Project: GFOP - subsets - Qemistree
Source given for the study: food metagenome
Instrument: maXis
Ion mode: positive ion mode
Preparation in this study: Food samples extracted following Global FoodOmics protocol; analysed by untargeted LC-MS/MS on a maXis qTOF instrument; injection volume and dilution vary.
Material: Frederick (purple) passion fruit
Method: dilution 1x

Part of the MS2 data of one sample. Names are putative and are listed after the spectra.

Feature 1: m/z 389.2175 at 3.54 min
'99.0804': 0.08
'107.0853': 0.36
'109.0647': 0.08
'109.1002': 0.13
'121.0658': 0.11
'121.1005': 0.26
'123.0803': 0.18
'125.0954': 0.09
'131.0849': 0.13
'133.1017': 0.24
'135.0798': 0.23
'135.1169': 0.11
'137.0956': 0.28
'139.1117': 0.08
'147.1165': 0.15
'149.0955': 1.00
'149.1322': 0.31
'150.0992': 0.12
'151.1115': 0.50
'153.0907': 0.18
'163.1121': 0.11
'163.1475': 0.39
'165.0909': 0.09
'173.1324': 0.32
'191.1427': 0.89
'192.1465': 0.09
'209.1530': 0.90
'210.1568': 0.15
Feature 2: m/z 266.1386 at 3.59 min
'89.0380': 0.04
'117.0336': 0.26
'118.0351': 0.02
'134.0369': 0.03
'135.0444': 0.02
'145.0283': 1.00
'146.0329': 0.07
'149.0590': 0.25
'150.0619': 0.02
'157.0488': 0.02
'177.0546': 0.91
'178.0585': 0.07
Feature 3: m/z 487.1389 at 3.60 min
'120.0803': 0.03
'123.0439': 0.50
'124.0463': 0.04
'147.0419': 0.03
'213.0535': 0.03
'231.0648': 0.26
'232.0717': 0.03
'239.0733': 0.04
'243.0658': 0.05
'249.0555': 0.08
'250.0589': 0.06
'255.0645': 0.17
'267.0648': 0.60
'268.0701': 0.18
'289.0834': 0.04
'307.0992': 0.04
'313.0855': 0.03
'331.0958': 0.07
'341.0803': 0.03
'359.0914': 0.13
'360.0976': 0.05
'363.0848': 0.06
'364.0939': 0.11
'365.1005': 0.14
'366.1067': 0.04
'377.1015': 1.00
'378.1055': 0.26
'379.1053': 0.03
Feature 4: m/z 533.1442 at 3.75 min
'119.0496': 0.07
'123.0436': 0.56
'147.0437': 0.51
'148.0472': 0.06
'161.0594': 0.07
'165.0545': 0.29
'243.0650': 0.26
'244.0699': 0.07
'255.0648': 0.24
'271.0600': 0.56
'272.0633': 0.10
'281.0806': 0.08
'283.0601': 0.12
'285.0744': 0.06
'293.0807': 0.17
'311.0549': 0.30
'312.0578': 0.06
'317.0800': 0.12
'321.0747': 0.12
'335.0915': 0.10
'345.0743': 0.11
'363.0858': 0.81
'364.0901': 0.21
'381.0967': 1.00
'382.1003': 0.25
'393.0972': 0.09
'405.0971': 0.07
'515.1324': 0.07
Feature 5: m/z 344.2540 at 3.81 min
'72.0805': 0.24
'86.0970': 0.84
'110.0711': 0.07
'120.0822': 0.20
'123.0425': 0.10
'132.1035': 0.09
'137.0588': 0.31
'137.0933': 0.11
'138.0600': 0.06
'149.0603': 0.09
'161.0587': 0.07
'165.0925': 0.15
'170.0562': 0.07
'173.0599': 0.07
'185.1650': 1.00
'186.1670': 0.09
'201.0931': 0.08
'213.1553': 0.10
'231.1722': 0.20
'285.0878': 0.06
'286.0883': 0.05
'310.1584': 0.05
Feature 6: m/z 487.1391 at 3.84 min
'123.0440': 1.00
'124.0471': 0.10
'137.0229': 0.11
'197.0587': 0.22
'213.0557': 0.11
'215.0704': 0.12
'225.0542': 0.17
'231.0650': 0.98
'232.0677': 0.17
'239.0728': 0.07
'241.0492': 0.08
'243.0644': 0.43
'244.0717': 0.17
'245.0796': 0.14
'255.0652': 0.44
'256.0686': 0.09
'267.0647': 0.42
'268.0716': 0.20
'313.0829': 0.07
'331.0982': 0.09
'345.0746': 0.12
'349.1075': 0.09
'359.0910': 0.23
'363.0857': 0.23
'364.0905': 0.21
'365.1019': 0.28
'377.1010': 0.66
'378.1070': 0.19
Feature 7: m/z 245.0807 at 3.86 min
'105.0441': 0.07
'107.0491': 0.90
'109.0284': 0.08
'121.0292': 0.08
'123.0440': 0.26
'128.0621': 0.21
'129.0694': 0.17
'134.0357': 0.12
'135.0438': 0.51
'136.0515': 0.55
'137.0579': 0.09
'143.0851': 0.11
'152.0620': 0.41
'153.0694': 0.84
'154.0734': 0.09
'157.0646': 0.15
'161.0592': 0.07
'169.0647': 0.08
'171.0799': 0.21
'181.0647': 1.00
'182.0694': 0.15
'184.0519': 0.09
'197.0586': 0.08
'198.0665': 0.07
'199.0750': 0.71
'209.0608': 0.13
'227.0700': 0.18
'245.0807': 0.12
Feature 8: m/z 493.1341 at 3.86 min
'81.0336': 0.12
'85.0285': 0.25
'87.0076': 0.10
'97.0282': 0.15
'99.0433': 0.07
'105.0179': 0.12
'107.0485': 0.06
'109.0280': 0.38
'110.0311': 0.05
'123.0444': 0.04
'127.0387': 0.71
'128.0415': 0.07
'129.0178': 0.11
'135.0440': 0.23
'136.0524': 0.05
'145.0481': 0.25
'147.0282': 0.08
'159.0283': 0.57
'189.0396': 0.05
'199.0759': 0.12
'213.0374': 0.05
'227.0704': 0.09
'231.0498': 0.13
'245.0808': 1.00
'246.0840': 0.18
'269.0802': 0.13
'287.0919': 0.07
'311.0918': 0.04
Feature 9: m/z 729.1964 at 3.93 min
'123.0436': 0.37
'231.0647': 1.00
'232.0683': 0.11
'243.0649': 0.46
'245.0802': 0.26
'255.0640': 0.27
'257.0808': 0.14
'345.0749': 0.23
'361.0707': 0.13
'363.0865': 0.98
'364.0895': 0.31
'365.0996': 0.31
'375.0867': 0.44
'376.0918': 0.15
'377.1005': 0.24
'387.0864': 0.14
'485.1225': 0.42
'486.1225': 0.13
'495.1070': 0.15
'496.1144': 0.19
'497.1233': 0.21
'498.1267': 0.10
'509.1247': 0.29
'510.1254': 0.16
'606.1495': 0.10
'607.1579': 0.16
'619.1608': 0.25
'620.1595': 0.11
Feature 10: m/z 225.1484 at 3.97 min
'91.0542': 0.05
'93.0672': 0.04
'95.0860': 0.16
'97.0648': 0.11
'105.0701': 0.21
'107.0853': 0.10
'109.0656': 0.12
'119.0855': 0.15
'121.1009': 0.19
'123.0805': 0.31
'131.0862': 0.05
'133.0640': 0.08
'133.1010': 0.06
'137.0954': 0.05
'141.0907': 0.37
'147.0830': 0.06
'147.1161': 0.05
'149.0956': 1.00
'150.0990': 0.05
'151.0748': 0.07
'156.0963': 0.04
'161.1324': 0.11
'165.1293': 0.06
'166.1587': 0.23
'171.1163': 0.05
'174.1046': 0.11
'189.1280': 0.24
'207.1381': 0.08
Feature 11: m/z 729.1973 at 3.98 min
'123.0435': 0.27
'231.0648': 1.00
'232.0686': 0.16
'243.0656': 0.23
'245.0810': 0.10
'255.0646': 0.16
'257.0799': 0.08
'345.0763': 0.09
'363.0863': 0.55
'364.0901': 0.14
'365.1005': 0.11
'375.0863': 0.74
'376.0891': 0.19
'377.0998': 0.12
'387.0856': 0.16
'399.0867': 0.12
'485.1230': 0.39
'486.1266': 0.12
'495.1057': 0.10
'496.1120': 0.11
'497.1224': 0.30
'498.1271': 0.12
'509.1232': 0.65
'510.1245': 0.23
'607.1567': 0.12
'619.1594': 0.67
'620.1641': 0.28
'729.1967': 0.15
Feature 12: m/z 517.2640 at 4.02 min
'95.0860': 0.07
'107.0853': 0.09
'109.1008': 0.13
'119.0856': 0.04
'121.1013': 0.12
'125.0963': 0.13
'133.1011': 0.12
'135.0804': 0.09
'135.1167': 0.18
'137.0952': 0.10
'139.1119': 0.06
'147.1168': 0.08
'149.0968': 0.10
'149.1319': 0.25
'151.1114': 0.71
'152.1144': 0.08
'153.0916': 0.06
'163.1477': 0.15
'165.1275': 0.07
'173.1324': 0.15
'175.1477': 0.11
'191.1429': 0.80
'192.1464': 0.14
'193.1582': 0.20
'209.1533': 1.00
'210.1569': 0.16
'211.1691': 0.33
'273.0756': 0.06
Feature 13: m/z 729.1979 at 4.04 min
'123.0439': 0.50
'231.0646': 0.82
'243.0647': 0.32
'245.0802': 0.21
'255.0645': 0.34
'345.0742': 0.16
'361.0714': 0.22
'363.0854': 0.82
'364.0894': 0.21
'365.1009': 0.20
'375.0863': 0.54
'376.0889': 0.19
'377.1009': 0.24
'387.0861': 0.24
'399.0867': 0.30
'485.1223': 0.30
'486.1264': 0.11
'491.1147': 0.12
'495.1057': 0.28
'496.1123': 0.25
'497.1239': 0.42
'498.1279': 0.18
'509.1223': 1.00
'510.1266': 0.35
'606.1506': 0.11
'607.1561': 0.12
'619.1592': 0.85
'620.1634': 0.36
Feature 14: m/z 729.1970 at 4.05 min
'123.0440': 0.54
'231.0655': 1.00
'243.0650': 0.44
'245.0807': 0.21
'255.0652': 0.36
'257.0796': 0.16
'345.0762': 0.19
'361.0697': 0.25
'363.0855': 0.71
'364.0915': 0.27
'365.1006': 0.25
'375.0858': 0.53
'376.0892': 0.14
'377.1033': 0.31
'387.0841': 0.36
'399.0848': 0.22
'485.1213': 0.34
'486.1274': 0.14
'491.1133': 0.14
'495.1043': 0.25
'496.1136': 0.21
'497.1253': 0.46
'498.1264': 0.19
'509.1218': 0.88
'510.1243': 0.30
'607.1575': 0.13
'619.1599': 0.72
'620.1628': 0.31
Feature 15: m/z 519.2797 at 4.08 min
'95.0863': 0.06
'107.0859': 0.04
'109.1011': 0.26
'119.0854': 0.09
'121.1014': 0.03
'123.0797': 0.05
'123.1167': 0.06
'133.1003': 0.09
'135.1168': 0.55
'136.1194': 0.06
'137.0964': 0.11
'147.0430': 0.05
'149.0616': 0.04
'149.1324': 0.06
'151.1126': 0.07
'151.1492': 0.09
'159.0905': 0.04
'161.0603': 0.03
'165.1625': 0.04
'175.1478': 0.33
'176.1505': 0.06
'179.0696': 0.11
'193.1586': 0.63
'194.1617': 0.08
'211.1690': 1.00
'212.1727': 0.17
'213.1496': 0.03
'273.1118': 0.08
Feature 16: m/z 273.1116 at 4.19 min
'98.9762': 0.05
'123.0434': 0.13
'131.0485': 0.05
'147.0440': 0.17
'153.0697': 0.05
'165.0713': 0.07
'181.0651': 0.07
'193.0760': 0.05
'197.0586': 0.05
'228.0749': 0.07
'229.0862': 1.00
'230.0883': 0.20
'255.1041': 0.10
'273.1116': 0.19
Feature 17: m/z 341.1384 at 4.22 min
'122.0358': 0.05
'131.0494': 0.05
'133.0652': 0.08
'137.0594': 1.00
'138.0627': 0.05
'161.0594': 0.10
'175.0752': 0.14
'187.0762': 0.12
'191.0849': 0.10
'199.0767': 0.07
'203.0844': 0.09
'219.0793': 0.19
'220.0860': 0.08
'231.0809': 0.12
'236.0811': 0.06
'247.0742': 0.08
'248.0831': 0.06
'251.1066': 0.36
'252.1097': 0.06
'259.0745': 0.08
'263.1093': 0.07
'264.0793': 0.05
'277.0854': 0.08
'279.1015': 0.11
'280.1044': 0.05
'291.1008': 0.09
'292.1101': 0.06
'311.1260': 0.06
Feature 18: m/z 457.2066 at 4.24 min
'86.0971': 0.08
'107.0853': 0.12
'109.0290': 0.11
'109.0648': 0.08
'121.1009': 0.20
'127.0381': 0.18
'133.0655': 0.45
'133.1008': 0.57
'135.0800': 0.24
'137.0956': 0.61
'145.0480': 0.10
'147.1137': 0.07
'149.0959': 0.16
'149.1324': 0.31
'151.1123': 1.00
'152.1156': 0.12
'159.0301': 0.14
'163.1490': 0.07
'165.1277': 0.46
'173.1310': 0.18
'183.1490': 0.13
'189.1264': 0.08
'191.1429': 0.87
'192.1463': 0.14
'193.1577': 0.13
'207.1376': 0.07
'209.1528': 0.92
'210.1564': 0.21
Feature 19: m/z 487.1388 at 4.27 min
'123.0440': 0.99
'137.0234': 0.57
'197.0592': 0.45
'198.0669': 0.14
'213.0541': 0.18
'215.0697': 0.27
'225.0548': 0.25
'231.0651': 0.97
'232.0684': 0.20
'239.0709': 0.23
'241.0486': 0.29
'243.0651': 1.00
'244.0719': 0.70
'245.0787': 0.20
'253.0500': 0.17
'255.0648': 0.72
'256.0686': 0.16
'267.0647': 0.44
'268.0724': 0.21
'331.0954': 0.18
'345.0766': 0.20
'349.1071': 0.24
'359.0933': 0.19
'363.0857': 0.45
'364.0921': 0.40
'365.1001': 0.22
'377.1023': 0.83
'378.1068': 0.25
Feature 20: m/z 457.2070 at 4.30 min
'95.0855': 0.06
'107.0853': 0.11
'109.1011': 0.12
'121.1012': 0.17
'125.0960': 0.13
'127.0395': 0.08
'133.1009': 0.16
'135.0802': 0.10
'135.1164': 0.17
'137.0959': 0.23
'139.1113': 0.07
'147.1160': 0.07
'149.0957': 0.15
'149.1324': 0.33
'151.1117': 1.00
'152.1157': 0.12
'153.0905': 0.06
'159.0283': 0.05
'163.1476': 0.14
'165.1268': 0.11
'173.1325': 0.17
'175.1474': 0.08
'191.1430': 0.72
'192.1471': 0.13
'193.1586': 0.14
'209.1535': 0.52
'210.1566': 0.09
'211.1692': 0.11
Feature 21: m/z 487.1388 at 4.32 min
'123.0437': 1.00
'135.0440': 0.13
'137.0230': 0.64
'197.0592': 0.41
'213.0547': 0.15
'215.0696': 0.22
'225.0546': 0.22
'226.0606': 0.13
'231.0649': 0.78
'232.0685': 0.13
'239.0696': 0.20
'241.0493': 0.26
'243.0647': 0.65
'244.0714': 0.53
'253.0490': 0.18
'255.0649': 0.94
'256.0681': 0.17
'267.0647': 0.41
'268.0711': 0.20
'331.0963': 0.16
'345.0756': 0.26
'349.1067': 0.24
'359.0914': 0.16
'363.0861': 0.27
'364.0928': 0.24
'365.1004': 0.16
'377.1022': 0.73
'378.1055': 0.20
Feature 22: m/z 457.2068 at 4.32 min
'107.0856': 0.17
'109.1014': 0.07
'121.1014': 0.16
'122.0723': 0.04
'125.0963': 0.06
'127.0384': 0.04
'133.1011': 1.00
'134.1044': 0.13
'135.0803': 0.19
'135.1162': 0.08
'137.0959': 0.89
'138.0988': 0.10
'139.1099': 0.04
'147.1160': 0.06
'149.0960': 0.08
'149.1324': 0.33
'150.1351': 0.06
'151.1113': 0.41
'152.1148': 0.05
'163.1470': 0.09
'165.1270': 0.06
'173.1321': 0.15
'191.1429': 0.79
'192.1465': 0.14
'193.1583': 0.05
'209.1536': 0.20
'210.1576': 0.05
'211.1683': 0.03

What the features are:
1 (389.2175): Ion C19H33O8+, likely [M+H]+ of C19H32O8; structure open. Class: Fatty Acyls.
Peaks:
209.1530: C13H21O2+ (C6H12O6 lost)
191.1427: C13H19O+ (C6H14O7 lost)
173.1324: C13H17+
165.0909: C10H13O2+
163.1475: C12H19+
163.1121: C11H15O+
153.0907: C9H13O2+
151.1115: C10H15O+
149.1322: C11H17+
149.0955: C10H13O+
147.1165: C11H15+
139.1117: C9H15O+
137.0956: C9H13O+
135.1169: C10H15+
135.0798: C9H11O+
133.1017: C10H13+
131.0849: C10H11+
125.0954: C8H13O+
123.0803: C8H11O+
121.1005: C9H13+
109.1002: C8H13+
109.0647: C7H9O+
107.0853: C8H11+
99.0804: C6H11O+
2 (266.1386): Ion formula C14H20NO4+; adduct and structure open. Class: Cinnamic acids and derivatives.
Peaks:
177.0546: C10H9O3+ (C4H11NO lost)
149.0590: C9H9O2+ (C5H11NO2 lost)
145.0283: C9H5O2+ (C5H15NO2 lost)
117.0336: C8H5O+ (C6H15NO3 lost)
3 (487.1389): Ion C28H23O8+, likely [M+H]+ of C28H22O8; structure open.
Peaks:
377.1015: C22H17O6+ (C6H6O2 lost)
365.1005: C21H17O6+ (C7H6O2 lost)
364.0939: C21H16O6+•
363.0848: C21H15O6+ (C7H8O2 lost)
359.0914: C22H15O5+ (C6H8O3 lost)
331.0958: C21H15O4+ (C7H8O4 lost)
267.0648: C16H11O4+
255.0645: C15H11O4+
243.0658: C14H11O4+
231.0648: C13H11O4+
123.0439: C7H7O2+
4 (533.1442): Ion C29H25O10+, likely [M+H]+ of C29H24O10; structure open.
Chance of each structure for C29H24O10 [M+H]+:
Oc1cc(O)cc(C2c3c(O)cc4c(c3OC2c2ccc(O)c(O)c2)CC(O)C(c2ccc(O)c(O)c2)O4)c1 (in silico) 0.05
jezonocinol A, Oc1cc(O)cc(C2c3c(cc(O)c4c3OC(c3ccc(O)c(O)c3)C(O)C4)OC2c2ccc(O)c(O)c2)c1 0.04
Oc1cc(O)cc(C2c3c(cc4c(c3O)CC(O)C(c3ccc(O)c(O)c3)O4)OC2c2ccc(O)c(O)c2)c1 (in silico) 0.04
none of these 0.87
Peaks:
515.1324: C29H23O9+ (H2O lost)
405.0971: C23H17O7+ (C6H8O3 lost)
393.0972: C22H17O7+ (C7H8O3 lost)
381.0967: C21H17O7+ (C8H8O3 lost)
363.0858: C21H15O6+ (C8H10O4 lost)
345.0743: C21H13O5+ (C8H12O5 lost)
335.0915: C20H15O5+ (C9H10O5 lost)
321.0747: C19H13O5+
317.0800: C20H13O4+
311.0549: C17H11O6+
293.0807: C18H13O4+
285.0744: C16H13O5+
283.0601: C16H11O5+
281.0806: C17H13O4+
271.0600: C15H11O5+
255.0648: C15H11O4+
243.0650: C14H11O4+
165.0545: C9H9O3+
161.0594: C10H9O2+
147.0437: C9H7O2+
123.0436: C7H7O2+
119.0496: C8H7O+
5 (344.2540): Ion C17H34N3O4+, likely [M+H]+ of C17H33N3O4; structure open. Class: Polypeptides.
Peaks:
231.1722: C14H21N3+•
185.1650: C10H21N2O+ (C7H13NO3 lost)
173.0599: C11H9O2+ (C6H25N3O2 lost)
170.0562: C6H8N3O3+ (C11H26O lost)
161.0587: C10H9O2+ (C7H25N3O2 lost)
149.0603: C9H9O2+ (C8H25N3O2 lost)
137.0588: C8H9O2+
110.0711: C5H8N3+
86.0970: C5H12N+
72.0805: C4H10N+
6 (487.1391): Ion C28H23O8+, likely [M+H]+ of C28H22O8; structure open.
Peaks:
377.1010: C22H17O6+ (C6H6O2 lost)
365.1019: C21H17O6+ (C7H6O2 lost)
363.0857: C21H15O6+ (C7H8O2 lost)
359.0910: C22H15O5+ (C6H8O3 lost)
349.1075: C21H17O5+ (C7H6O3 lost)
345.0746: C21H13O5+ (C7H10O3 lost)
267.0647: C16H11O4+
255.0652: C15H11O4+
245.0796: C14H13O4+
243.0644: C14H11O4+
241.0492: C14H9O4+
231.0650: C13H11O4+
225.0542: C14H9O3+
215.0704: C13H11O3+
197.0587: C13H9O2+
137.0229: C7H5O3+
123.0440: C7H7O2+
7 (245.0807): Ion formula C14H13O4+; adduct and structure open.
Peaks:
245.0807: C14H13O4+ precursor
227.0700: C14H11O3+ (H2O lost)
199.0750: C13H11O2+ (CH2O2 lost)
197.0586: C13H9O2+ (CH4O2 lost)
181.0647: C13H9O+ (CH2O2 + H2O lost)
171.0799: C12H11O+ (C2H2O3 lost)
169.0647: C12H9O+ (C2H4O3 lost)
161.0592: C10H9O2+ (C4H4O2 lost)
157.0646: C11H9O+ (C3H4O3 lost)
153.0694: C12H9+ (C2H4O4 lost)
152.0620: C12H8+•
143.0851: C11H11+ (C3H2O4 lost)
136.0515: C8H8O2+•
135.0438: C8H7O2+ (C6H6O2 lost)
134.0357: C8H6O2+•
129.0694: C10H9+ (C4H4O4 lost)
128.0621: C10H8+•
123.0440: C7H7O2+ (C7H6O2 lost)
121.0292: C7H5O2+ (C7H8O2 lost)
109.0284: C6H5O2+ (C8H8O2 lost)
107.0491: C7H7O+ (C7H6O3 lost)
8 (493.1341): Ion formula C23H25O12+; adduct and structure open. Class: Stilbenes.
Peaks:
311.0918: C18H15O5+ (C5H10O7 lost)
287.0919: C16H15O5+
269.0802: C16H13O4+
245.0808: C14H13O4+
231.0498: C9H11O7+
227.0704: C14H11O3+
199.0759: C13H11O2+
189.0396: C7H9O6+
159.0283: C6H7O5+
147.0282: C5H7O5+
135.0440: C8H7O2+
129.0178: C5H5O4+
127.0387: C6H7O3+
123.0444: C7H7O2+
109.0280: C6H5O2+
107.0485: C7H7O+
105.0179: C3H5O4+
99.0433: C5H7O2+
97.0282: C5H5O2+
87.0076: C3H3O3+
85.0285: C4H5O2+
81.0336: C5H5O+
9 (729.1964): Ion C42H33O12+, likely [M+H]+ of C42H32O12; structure open.
Peaks:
619.1608: C36H27O10+ (C6H6O2 lost)
607.1579: C35H27O10+ (C7H6O2 lost)
606.1495: C35H26O10+•
497.1233: C29H21O8+
496.1144: C29H20O8+•
495.1070: C29H19O8+
485.1225: C28H21O8+
387.0864: C23H15O6+
377.1005: C22H17O6+
375.0867: C22H15O6+
363.0865: C21H15O6+
361.0707: C21H13O6+
345.0749: C21H13O5+
257.0808: C15H13O4+
255.0640: C15H11O4+
245.0802: C14H13O4+
243.0649: C14H11O4+
231.0647: C13H11O4+
123.0436: C7H7O2+
10 (225.1484): Ion C13H21O3+, likely [M+H]+ of C13H20O3; structure open.
Peaks:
207.1381: C13H19O2+ (H2O lost)
189.1280: C13H17O+ (2 H2O lost)
174.1046: C12H14O+•
171.1163: C13H15+ (3 H2O lost)
161.1324: C12H17+ (CH2O2 + H2O lost)
151.0748: C9H11O2+ (C4H10O lost)
149.0956: C10H13O+ (C3H8O2 lost)
147.1161: C11H15+ (C2H6O3 lost)
141.0907: C8H13O2+ (C5H8O lost)
137.0954: C9H13O+ (C4H8O2 lost)
133.1010: C10H13+ (C3H8O3 lost)
131.0862: C10H11+ (C3H10O3 lost)
123.0805: C8H11O+ (C5H10O2 lost)
121.1009: C9H13+ (C4H8O3 lost)
119.0855: C9H11+ (C4H10O3 lost)
109.0656: C7H9O+ (C6H12O2 lost)
107.0853: C8H11+ (C5H10O3 lost)
105.0701: C8H9+ (C5H12O3 lost)
97.0648: C6H9O+ (C7H12O2 lost)
95.0860: C7H11+ (C6H10O3 lost)
91.0542: C7H7+ (C6H14O3 lost)
11 (729.1973): Ion C42H33O12+, likely [M+H]+ of C42H32O12; structure open.
Peaks:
729.1967: C42H33O12+ precursor
619.1594: C36H27O10+ (C6H6O2 lost)
509.1232: C30H21O8+
497.1224: C29H21O8+
495.1057: C29H19O8+
485.1230: C28H21O8+
399.0867: C24H15O6+
387.0856: C23H15O6+
375.0863: C22H15O6+
365.1005: C21H17O6+
363.0863: C21H15O6+
345.0763: C21H13O5+
257.0799: C15H13O4+
255.0646: C15H11O4+
245.0810: C14H13O4+
243.0656: C14H11O4+
231.0648: C13H11O4+
123.0435: C7H7O2+
12 (517.2640): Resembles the [M+H]+ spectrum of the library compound (CC1=C(C=CC(C)OC2OC(CO)C(O)C(O)C2OC2OCC(O)(CO)C2O)C(C)(C)CC(=O)C1, m/z 503.2487); the precursor differs by +CH2. So [M+H]+ of C25H40O11. The link is tentative.
Peaks:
209.1533: C13H21O2+
191.1429: C13H19O+
173.1324: C13H17+
165.1275: C11H17O+
163.1477: C12H19+
151.1114: C10H15O+
149.1319: C11H17+
149.0968: C10H13O+
147.1168: C11H15+
139.1119: C9H15O+
137.0952: C9H13O+
135.1167: C10H15+
135.0804: C9H11O+
133.1011: C10H13+
125.0963: C8H13O+
121.1013: C9H13+
119.0856: C9H11+
109.1008: C8H13+
107.0853: C8H11+
95.0860: C7H11+
13 (729.1979): Ion C42H33O12+, likely [M+H]+ of C42H32O12; structure open.
Peaks:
619.1592: C36H27O10+ (C6H6O2 lost)
606.1506: C35H26O10+•
509.1223: C30H21O8+
497.1239: C29H21O8+
495.1057: C29H19O8+
485.1223: C28H21O8+
399.0867: C24H15O6+
387.0861: C23H15O6+
377.1009: C22H17O6+
375.0863: C22H15O6+
365.1009: C21H17O6+
363.0854: C21H15O6+
255.0645: C15H11O4+
245.0802: C14H13O4+
243.0647: C14H11O4+
231.0646: C13H11O4+
123.0439: C7H7O2+
14 (729.1970): Ion C42H33O12+, likely [M+H]+ of C42H32O12; structure open.
Peaks:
619.1599: C36H27O10+ (C6H6O2 lost)
607.1575: C35H27O10+ (C7H6O2 lost)
509.1218: C30H21O8+
496.1136: C29H20O8+•
491.1133: C30H19O7+
485.1213: C28H21O8+
399.0848: C24H15O6+
375.0858: C22H15O6+
365.1006: C21H17O6+
363.0855: C21H15O6+
361.0697: C21H13O6+
345.0762: C21H13O5+
257.0796: C15H13O4+
255.0652: C15H11O4+
245.0807: C14H13O4+
243.0650: C14H11O4+
231.0655: C13H11O4+
123.0440: C7H7O2+
15 (519.2797): Ion formula C25H43O11+; adduct and structure open. Class: Fatty Acyls.
Peaks:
273.1118: C16H17O4+
211.1690: C13H23O2+
193.1586: C13H21O+
179.0696: C10H11O3+
175.1478: C13H19+
149.1324: C11H17+
147.0430: C9H7O2+
137.0964: C9H13O+
135.1168: C10H15+
133.1003: C10H13+
123.1167: C9H15+
123.0797: C8H11O+
119.0854: C9H11+
109.1011: C8H13+
107.0859: C8H11+
95.0863: C7H11+
16 (273.1116): Ion C16H17O4+, likely [M+H]+ of C16H16O4; structure open.
Peaks:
273.1116: C16H17O4+ precursor
229.0862: C14H13O3+ (C2H4O lost)
197.0586: C13H9O2+ (C3H8O2 lost)
181.0651: C13H9O+ (C3H8O3 lost)
153.0697: C12H9+ (C4H8O4 lost)
147.0440: C9H7O2+ (C7H10O2 lost)
131.0485: C9H7O+ (C7H10O3 lost)
123.0434: C7H7O2+ (C9H10O2 lost)
17 (341.1384): Ion formula C20H21O5+; adduct and structure open.
Peaks:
291.1008: C19H15O3+ (CH6O2 lost)
279.1015: C18H15O3+ (C2H6O2 lost)
277.0854: C18H13O3+ (C2H8O2 lost)
259.0745: C18H11O2+ (C2H10O3 lost)
251.1066: C17H15O2+ (C3H6O3 lost)
247.0742: C17H11O2+ (C3H10O3 lost)
231.0809: C17H11O+ (C3H10O4 lost)
219.0793: C16H11O+ (C4H10O4 lost)
203.0844: C16H11+ (C4H10O5 lost)
191.0849: C15H11+ (C5H10O5 lost)
175.0752: C11H11O2+ (C9H10O3 lost)
161.0594: C10H9O2+ (C10H12O3 lost)
137.0594: C8H9O2+
133.0652: C9H9O+
131.0494: C9H7O+
18 (457.2066): Ion C22H33O10+, likely [M+H]+ of C22H32O10; structure open. Class: Fatty Acyls.
Chance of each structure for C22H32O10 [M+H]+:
CC1=CC(=O)CC(C)(C)C1C=CC(C)OC1OC(COC(=O)CC(=O)O)C(O)C(O)C1O (in silico) 0.19
none of these 0.81
Peaks:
209.1528: C13H21O2+
207.1376: C13H19O2+
193.1577: C13H21O+
191.1429: C13H19O+
189.1264: C13H17O+
165.1277: C11H17O+
151.1123: C10H15O+
149.1324: C11H17+
149.0959: C10H13O+
137.0956: C9H13O+
135.0800: C9H11O+
133.1008: C10H13+
133.0655: C9H9O+
127.0381: C6H7O3+
121.1009: C9H13+
109.0648: C7H9O+
109.0290: C6H5O2+
107.0853: C8H11+
19 (487.1388): Ion formula C28H23O8+; adduct and structure open.
Peaks:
377.1023: C22H17O6+ (C6H6O2 lost)
363.0857: C21H15O6+ (C7H8O2 lost)
349.1071: C21H17O5+ (C7H6O3 lost)
331.0954: C21H15O4+ (C7H8O4 lost)
268.0724: C16H12O4+•
267.0647: C16H11O4+
255.0648: C15H11O4+
253.0500: C15H9O4+
244.0719: C14H12O4+•
243.0651: C14H11O4+
241.0486: C14H9O4+
239.0709: C15H11O3+
231.0651: C13H11O4+
225.0548: C14H9O3+
215.0697: C13H11O3+
213.0541: C13H9O3+
198.0669: C13H10O2+•
197.0592: C13H9O2+
137.0234: C7H5O3+
123.0440: C7H7O2+
20 (457.2070): Ion formula C22H33O10+; adduct and structure open.
Peaks:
211.1692: C13H23O2+
209.1535: C13H21O2+
193.1586: C13H21O+
191.1430: C13H19O+
175.1474: C13H19+
173.1325: C13H17+
165.1268: C11H17O+
163.1476: C12H19+
159.0283: C6H7O5+
153.0905: C9H13O2+
151.1117: C10H15O+
149.1324: C11H17+
149.0957: C10H13O+
147.1160: C11H15+
139.1113: C9H15O+
137.0959: C9H13O+
135.1164: C10H15+
135.0802: C9H11O+
133.1009: C10H13+
127.0395: C6H7O3+
125.0960: C8H13O+
121.1012: C9H13+
109.1011: C8H13+
107.0853: C8H11+
95.0855: C7H11+
21 (487.1388): Ion formula C28H23O8+; adduct and structure open.
Peaks:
377.1022: C22H17O6+ (C6H6O2 lost)
364.0928: C21H16O6+•
363.0861: C21H15O6+ (C7H8O2 lost)
359.0914: C22H15O5+ (C6H8O3 lost)
349.1067: C21H17O5+ (C7H6O3 lost)
345.0756: C21H13O5+ (C7H10O3 lost)
331.0963: C21H15O4+ (C7H8O4 lost)
267.0647: C16H11O4+
255.0649: C15H11O4+
253.0490: C15H9O4+
243.0647: C14H11O4+
241.0493: C14H9O4+
239.0696: C15H11O3+
231.0649: C13H11O4+
225.0546: C14H9O3+
215.0696: C13H11O3+
213.0547: C13H9O3+
197.0592: C13H9O2+
137.0230: C7H5O3+
135.0440: C8H7O2+
123.0437: C7H7O2+
22 (457.2068): Ion formula C22H33O10+; adduct and structure open. Class: Fatty Acyls.
Peaks:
209.1536: C13H21O2+
193.1583: C13H21O+
191.1429: C13H19O+
173.1321: C13H17+
165.1270: C11H17O+
163.1470: C12H19+
151.1113: C10H15O+
149.1324: C11H17+
149.0960: C10H13O+
147.1160: C11H15+
137.0959: C9H13O+
135.1162: C10H15+
135.0803: C9H11O+
133.1011: C10H13+
127.0384: C6H7O3+
125.0963: C8H13O+
121.1014: C9H13+
109.1014: C8H13+
107.0856: C8H11+
